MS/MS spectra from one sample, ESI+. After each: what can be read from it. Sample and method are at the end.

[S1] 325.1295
85.0284;7 C4H5O2+
109.0657;6 C7H9O+
113.0234;5 C5H5O3+
121.0652;35 C8H9O+
123.0450;14 C7H7O2+
141.0188;6 C6H5O4+
149.0969;100 C10H13O+
150.0996;8
151.0765;24 C9H11O2+
ID: Ion formula C16H21O7+; adduct and structure open. Likely class: Organooxygen compounds. Confidence 0.99. Observed at 186 s.

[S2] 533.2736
163.0007;7 C6H4NaO4+
181.0108;12 C6H6NaO5+
199.0226;100 C6H8NaO6+
200.0260;7
217.0336;10 C6H10NaO7+
357.2408;19 C21H34NaO3+
358.2444;5
359.2203;19
375.2534;10
533.2726;20 precursor
ID: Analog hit: a known compound | CC(CC(=O)O)C1CCC2C3C(O)CC4CC(OC5OC(C(=O)O)C(O)C(O)C5O)CCC4(C)C3CCC12C | [M+Na]+ | delta -44.0262 | -C2H4O. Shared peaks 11, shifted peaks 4. Formula C27H42O9, [M+Na]+. The formula is firmer than the structure. Observed at 251 s.

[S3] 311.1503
93.0705;67 C7H9+
105.0708;38 C8H9+
107.0863;100 C8H11+
121.1023;33 C9H13+
131.0872;27 C10H11+
133.1026;31 C10H13+
135.1181;92 C10H15+
143.0862;19 C11H11+
145.1020;39 C11H13+
147.1180;28 C11H15+
154.0628;23 C8H10O3+•
159.1190;36
163.1132;40 C11H15O+
177.1293;27 C12H17O+
187.1118;21 C13H15O+
197.0832;99
205.1248;27
229.1250;20 C15H17O2+ (loss of CH6O4)
236.1399;33
247.1329;22 C15H19O3+ (loss of CH2O2 + H2O)
293.1392;21 C16H21O5+ (loss of H2O)
311.1497;28 precursor
ID: Ion formula C16H23O6+; adduct and structure open. Confidence 1.00. Observed at 216 s.
Ranked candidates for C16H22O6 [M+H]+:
  17% CC1=C(C(=O)O)OC2OC3(C)CCC4C(C)CCC1C24OO3
  9% CC1CCC2C(C3CO3)C(=O)OC3OC4(C)CCC1C32OO4
  74% not listed

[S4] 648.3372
337.1058;9
415.1788;6
455.3207;7 C29H43O4+
471.3112;6
472.3032;100
473.3098;32 C23H46NaO8+
475.3363;42
476.3422;12
606.2953;5 C29H45NNaO11+ (loss of C3H6)
648.3356;22 precursor
ID: Likely formula C32H51NO11 ([M+Na]+, ion C32H51NNaO11+). Confidence 0.94. Observed at 288 s.
Ranked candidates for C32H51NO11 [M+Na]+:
  14% Glycochenodeoxycholic acid 3-glucuronide, CC(CCC(=O)NCC(=O)O)C1CCC2C3C(O)CC4CC(OC5OC(C(=O)O)C(O)C(O)C5O)CCC4(C)C3CCC12C
  10% CC(CCC(=O)NCC(=O)O)C1CCC2C3CCC4CC(OC5OC(C(=O)O)C(O)C(O)C5O)CCC4(C)C3CC(O)C12C (in silico)
  76% not listed

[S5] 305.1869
95.0863;15 C7H11+
108.0813;16 C7H10N+
120.0804;16
121.0894;9
124.0762;23 C7H10NO+
138.0925;25 C8H12NO+
159.0820;7 C11H11O+
162.0701;6
162.0973;7
166.0863;15 C9H12NO2+
167.0912;7
174.0697;6
177.0920;17 C11H13O2+
180.1033;100 C10H14NO2+
181.1071;11
187.0768;8 C12H11O2+
188.0485;8
190.0608;8
201.0913;11 C13H13O2+
229.0831;5
241.0857;9
245.1664;17 C15H21N2O+ (loss of C2H4O2)
ID: Ion formula C17H25N2O3+; adduct and structure open. Confidence 0.98. Observed at 221 s.

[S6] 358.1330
85.0286;7 C4H5O2+
86.0968;34 C5H12N+
112.0764;17 C6H10NO+
126.0918;8 C7H12NO+
127.1011;9
131.0514;5
149.0602;18 C9H9O2+
168.1389;16 C10H18NO+
189.0559;10 C11H9O3+
193.0861;10 C11H13O3+
260.1645;7 C16H22NO2+ (loss of H2O4S)
274.1407;7
276.1516;6
278.1761;100 C16H24NO3+ (loss of SO3)
279.1793;15
ID: Likely formula C16H23NO6S ([M+H]+, ion C16H24NO6S+). Confidence 0.96. Observed at 238 s.
Ranked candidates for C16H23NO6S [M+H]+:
  42% Desmethyltetrahydropiperine sulfate, O=C(CCCCc1ccc(O)c(OS(=O)(=O)O)c1)N1CCCCC1
  7% O=C(CCCCc1ccc(OS(=O)(=O)O)c(O)c1)N1CCCCC1 (in silico)
  51% not listed

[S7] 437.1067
151.0770;31 C9H11O2+
187.1096;4 C11H16NaO+
199.0244;11 C8H7O6+
201.1282;6 C14H17O+
217.0342;14 C6H10NaO7+
221.0820;5 C12H13O4+
229.1238;5 C15H17O2+
243.0648;9 C12H12NaO4+
247.1335;4 C15H19O3+
261.0746;100 C12H14NaO5+
262.0774;9
ID: Likely formula C18H22O11 ([M+Na]+, ion C18H22NaO11+). Confidence 0.92. Observed at 206 s.

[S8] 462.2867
119.0877;4
173.1334;5 C13H17+
195.1187;6 C15H15+
197.1317;5
199.1494;7 C15H19+
209.1335;100 C16H17+
210.1395;22
215.1462;5
227.1439;8 C16H19O+
241.1600;5 C17H21O+
268.1804;5
293.1929;8
315.2118;9 C24H27+
333.2233;23 C24H29O+
334.2274;10
351.2322;13 C24H31O2+
352.2369;5
369.2477;6
408.2562;7 C26H34NO3+ (loss of 3 H2O)
426.2671;6 C26H36NO4+ (loss of 2 H2O)
ID: Ion formula C26H40NO6+; adduct and structure open. Likely class: Steroids and steroid derivatives. Confidence 1.00. Observed at 254 s.

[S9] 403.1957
199.0209;13
227.1631;100 C11H24NaO3+
228.1644;8
229.1663;6
403.1906;41
ID: Likely formula C17H32O9 ([M+Na]+, ion C17H32NaO9+). Confidence 0.95. Observed at 261 s.

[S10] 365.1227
93.0689;17
98.9767;17
119.0872;6 C9H11+
121.1031;10
126.9695;7
149.0962;15 C10H13O+
149.1323;8
150.0993;9
159.1197;7
172.9770;12
175.1127;6 C12H15O+
181.0117;25 C6H6NaO5+
185.0981;7 C13H13O+
189.0894;36 C10H14NaO2+
190.9866;9
199.0228;100 C6H8NaO6+
203.0730;16
214.9849;10
223.0630;10
227.0569;7 C10H11O6+
283.0876;7
365.1279;10
ID: Ion formula C16H22NaO8+; adduct and structure open. Confidence 0.92. Observed at 240 s.

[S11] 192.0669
91.0543;5 C7H7+
116.0495;9 C8H6N+ (loss of C2H4O3)
117.0564;5
118.0655;13 C8H8N+ (loss of C2H2O3)
119.0496;11 C8H7O+ (loss of C2H3NO2)
128.0505;4 C9H6N+ (loss of CH2O2 + H2O)
144.0460;17 C9H6NO+ (loss of CH4O2)
146.0609;100 C9H8NO+ (loss of CH2O2)
147.0639;14
162.0565;26 C9H8NO2+ (loss of CH2O)
ID: Likely formula C10H9NO3 ([M+H]+, ion C10H10NO3+). Likely class: Indoles and derivatives. Confidence 0.99. Observed at 90 s.

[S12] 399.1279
181.0134;9 C8H5O5+
199.0226;31 C6H8NaO6+
223.0955;100 C10H16NaO4+
224.0988;15
225.0784;4 C11H13O5+
243.0892;6
337.0969;5
399.1282;16 precursor
ID: Likely formula C16H24O10 ([M+Na]+, ion C16H24NaO10+). Confidence 0.94. Observed at 135 s.

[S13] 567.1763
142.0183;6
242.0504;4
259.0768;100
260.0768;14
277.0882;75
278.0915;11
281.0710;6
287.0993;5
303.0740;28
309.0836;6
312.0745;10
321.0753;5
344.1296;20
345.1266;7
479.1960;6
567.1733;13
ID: Unassigned. Observed at 122 s.

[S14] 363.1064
95.0133;8 C5H3O2+
110.9764;7
113.0219;5 C3H6NaO3+
115.0401;11 C5H7O3+
126.9688;7
150.0675;18 C9H10O2+•
162.9988;6
166.0965;6
180.1031;8
181.0121;42 C6H6NaO5+
187.0735;37 C10H12NaO2+
199.0232;100 C6H8NaO6+
206.0289;14
208.0492;7
224.0384;14
233.0105;6
235.0289;9
239.0631;6
242.0492;9
253.0381;7
257.0737;7
363.1031;11 precursor
ID: Ion formula C16H20NaO8+; adduct and structure open. Likely class: Organooxygen compounds. Confidence 0.93. Observed at 222 s.

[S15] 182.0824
91.0546;27 C7H7+ (loss of C2H5NO3)
95.0501;8 C6H7O+ (loss of C3H5NO2)
107.0494;5 C7H7O+ (loss of C2H5NO2)
119.0498;16 C8H7O+ (loss of CH5NO2)
120.0456;8 C7H6NO+ (loss of C2H6O2)
123.0447;10 C7H7O2+ (loss of C2H5NO)
136.0758;17 C8H10NO+ (loss of CH2O2)
138.0557;6 C7H8NO2+ (loss of C2H4O)
148.0405;100 C8H6NO2+ (loss of CH6O)
149.0427;7
166.0510;15 C8H8NO3+ (loss of CH4)
167.0465;7
ID: Likely formula C9H11NO3 ([M+H]+, ion C9H12NO3+). Confidence 0.95. Observed at 21 s.

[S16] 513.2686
133.1052;6
199.0220;23 C6H8NaO6+
217.0332;6 C6H10NaO7+
257.2272;7 C19H29+
283.2419;22
284.2495;8
301.2540;32 C21H33O+
335.2213;7 C18H32NaO4+
337.1777;5
337.2365;100 C18H34NaO4+
338.2414;23
341.2489;9
513.2653;7 precursor
ID: Likely formula C24H42O10 ([M+Na]+, ion C24H42NaO10+). Confidence 0.96. Observed at 311 s.
Ranked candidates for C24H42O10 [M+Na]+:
  8% 12-O-Glucuronoside-13-hydroxyoctadec-9Z-enoate, CCCCCC(OC1OC(C(=O)O)C(O)C(O)C1O)C(O)CC=CCCCCCCCC(=O)O
  7% 10-Hydroxy-octadec-12Z-enoate-9-glucuronide, CCCCCC=CCC(O)C(CCCCCCCC(=O)O)OC1OC(C(=O)O)C(O)C(O)C1O
  7% 9-Hydroxy-10-O-glucuronoside-12Z-octadecenoate, CCCCCC=CCC(OC1OC(C(=O)O)C(O)C(O)C1O)C(O)CCCCCCCC(=O)O
  4% 12-Hydroxy-13-O-glucuronoside-octadec-9Z-enoate, CCCCCC(O)C(CC=CCCCCCCCC(=O)O)OC1OC(C(=O)O)C(O)C(O)C1O
  74% not listed

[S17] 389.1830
95.0856;5 C7H11+
107.0860;5 C8H11+
109.1032;4
115.0773;14
133.1012;6 C10H13+
135.1181;32 C10H15+
136.1220;4
139.0758;6 C8H11O2+
149.1344;6
159.1193;5
177.1294;27 C12H17O+
195.1395;100 C12H19O2+
196.1426;13
ID: Likely formula C18H28O9 ([M+H]+, ion C18H29O9+). Confidence 0.92. Observed at 182 s.

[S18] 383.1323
84.9611;5
123.1169;5 C9H15+
133.0993;10
141.0187;5 C6H5O4+
147.1198;4
151.1116;6
172.9762;6
178.0536;10
181.0127;9 C6H6NaO5+
199.0223;38 C6H8NaO6+
207.1011;92 C10H16NaO3+
208.1025;10
209.1155;100 C10H18NaO3+
210.1193;8
210.1864;20
211.1325;5 C10H20NaO3+
261.1071;4
367.1402;4
383.1359;10 precursor
ID: Likely formula C16H24O9 ([M+Na]+, ion C16H24NaO9+). Confidence 0.95. Observed at 161 s.

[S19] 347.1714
79.0544;4 C6H7+
81.0701;4 C6H9+
85.0289;4 C4H5O2+
93.0702;20 C7H9+
95.0132;12 C5H3O2+
95.0864;6 C7H11+
107.0861;41 C8H11+
109.1014;23 C8H13+
135.1179;100 C10H15+
136.1207;12
141.0191;75 C6H5O4+
153.1287;59 C10H17O+
154.1330;6
159.0298;7 C6H7O5+
ID: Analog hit: 2-(hydroxymethyl)-6-[4-(hydroxymethyl)-1-propan-2-ylcyclohex-3-en-1-yl]oxyoxane-3,4,5-triol | CC(C)C1(OC2OC(CO)C(O)C(O)C2O)CC=C(CO)CC1 | [M+H]+ | delta +13.9793 | +O -H2. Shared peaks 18, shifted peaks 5. So [M+H]+ of C16H26O8. The scaffold is a hypothesis. Observed at 214 s.

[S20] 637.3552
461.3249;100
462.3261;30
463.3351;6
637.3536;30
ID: Unknown. Observed at 280 s.

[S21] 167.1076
115.0551;100 C9H7+ (loss of CH8O2)
141.0585;6
142.0660;16
ID: Ion formula C10H15O2+; adduct and structure open. Confidence 0.95. Observed at 210 s.

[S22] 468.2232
86.0969;21 C5H12N+
163.0771;4 C10H11O2+
168.1395;8 C10H18NO+
207.1033;9 C12H15O3+
274.1820;5 C17H24NO2+
292.1924;100 C17H26NO3+
293.1957;24
ID: Likely formula C23H33NO9 ([M+H]+, ion C23H34NO9+). Confidence 0.91. Observed at 234 s.
Ranked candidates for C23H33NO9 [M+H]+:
  20% COc1cc(CCCCC(=O)N2CCCCC2)ccc1OC1OC(C(=O)O)C(O)C(O)C1O (in silico)
  80% not listed

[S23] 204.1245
85.0287;100 C4H5O2+
98.0602;5
100.0764;29
126.0921;8
144.1030;16 C7H14NO2+ (loss of C2H4O2)
204.1242;8 precursor
ID: Level 3: C9H18NO4 | [M]+ | Acetylcarnitine or isomer | C[N+](C)(C)CC(CC(=O)O)OC(C)=O. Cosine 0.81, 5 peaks. Observed at 18 s.

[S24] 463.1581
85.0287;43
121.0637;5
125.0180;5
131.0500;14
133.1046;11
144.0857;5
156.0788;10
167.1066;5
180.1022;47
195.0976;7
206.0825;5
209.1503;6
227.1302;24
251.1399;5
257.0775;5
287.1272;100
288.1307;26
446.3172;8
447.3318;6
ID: Unassigned. Observed at 206 s.

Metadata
Species: Homo sapiens
MS platform: maXis
Clinical group: pregnant
Method: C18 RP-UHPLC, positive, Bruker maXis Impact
Treatment: after probiotic supplement
Material: urine
Project: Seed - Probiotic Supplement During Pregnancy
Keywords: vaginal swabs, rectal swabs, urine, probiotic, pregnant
